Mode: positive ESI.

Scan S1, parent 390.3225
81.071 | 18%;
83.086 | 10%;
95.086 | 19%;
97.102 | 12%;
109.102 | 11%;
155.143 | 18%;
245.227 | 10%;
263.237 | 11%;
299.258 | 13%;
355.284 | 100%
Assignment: Composition C21H44NO5+; not identified further. tR 9.6 min.
Peak assignments: 355.284 C21H39O4+ loss of H2O + NH3 | 299.258 C18H35O3+ loss of C3H9NO2 | 263.237 C18H31O+ | 245.227 C18H29+ | 155.143 C10H19O+ | 109.102 C8H13+ | 97.102 C7H13+ | 95.086 C7H11+ | 83.086 C6H11+ | 81.071 C6H9+

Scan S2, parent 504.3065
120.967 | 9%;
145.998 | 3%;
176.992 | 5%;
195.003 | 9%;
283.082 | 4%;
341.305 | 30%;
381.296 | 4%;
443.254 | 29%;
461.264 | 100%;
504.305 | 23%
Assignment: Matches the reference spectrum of LPE 18:0: C23H48NO7P, ion [M+Na]+. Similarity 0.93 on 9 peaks. tR 9.6 min.
Peak assignments: 504.305 C23H48NNaO7P+ (precursor) | 461.264 C21H43NaO7P+ loss of C2H5N | 443.254 C21H41NaO6P+ loss of C2H7NO | 341.305 C21H41O3+ | 195.003 C3H9NaO6P+ | 176.992 C3H7NaO5P+ | 145.998 C2H6NNaO3P+

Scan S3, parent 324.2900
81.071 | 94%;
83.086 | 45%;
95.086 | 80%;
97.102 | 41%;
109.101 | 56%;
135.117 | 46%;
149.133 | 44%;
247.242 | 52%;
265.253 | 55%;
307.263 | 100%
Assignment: Composition C20H38NO2+; not identified further. tR 9.7 min.
Peak assignments: 307.263 C20H35O2+ loss of NH3 | 265.253 C18H33O+ loss of C2H5NO | 247.242 C18H31+ loss of C2H7NO2 | 149.133 C11H17+ | 135.117 C10H15+ | 109.101 C8H13+ | 97.102 C7H13+ | 95.086 C7H11+ | 83.086 C6H11+ | 81.071 C6H9+

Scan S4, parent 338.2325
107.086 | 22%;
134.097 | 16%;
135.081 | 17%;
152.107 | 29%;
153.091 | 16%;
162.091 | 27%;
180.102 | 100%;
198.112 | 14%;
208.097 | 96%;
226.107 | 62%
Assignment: Composition C19H32NO4+; not identified further. tR 9.7 min.
Peak assignments: 226.107 C11H16NO4+ | 208.097 C11H14NO3+ | 198.112 C10H16NO3+ | 180.102 C10H14NO2+ | 162.091 C10H12NO+ | 153.091 C9H13O2+ | 152.107 C9H14NO+ | 135.081 C9H11O+ | 134.097 C9H12N+ | 107.086 C8H11+

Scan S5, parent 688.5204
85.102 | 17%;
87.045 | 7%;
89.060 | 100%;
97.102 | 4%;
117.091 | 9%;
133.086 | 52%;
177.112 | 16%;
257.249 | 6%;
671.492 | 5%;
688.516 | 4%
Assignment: Level 3: related to the [M+NH4]+ ion of Polidocanol, CCCCCCCCCCCCOCCOCCOCCOCCOCCOCCOCCOCCOCCO, with +C4H8O2 (+88.0524 Da). (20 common, 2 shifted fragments) Formula C34H70O12, [M+NH4]+. Treat the relationship as a lead only. tR 9.8 min.
Peak assignments: 688.516 C34H74NO12+ (precursor) | 177.112 C8H17O4+ | 133.086 C6H13O3+ | 117.091 C6H13O2+ | 97.102 C7H13+ | 89.060 C4H9O2+ | 87.045 C4H7O2+ | 85.102 C6H13+

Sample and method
Organism or sample type: Mus musculus
Acquired on: Q Exactive
Preparation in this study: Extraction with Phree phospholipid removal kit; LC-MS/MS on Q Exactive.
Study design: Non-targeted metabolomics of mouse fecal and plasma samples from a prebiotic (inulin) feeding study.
Material: plasma
Treatment: inulin prebiotic
Extract: Phree phospholipid removal kit
Study: Plasma and Fecal Samples
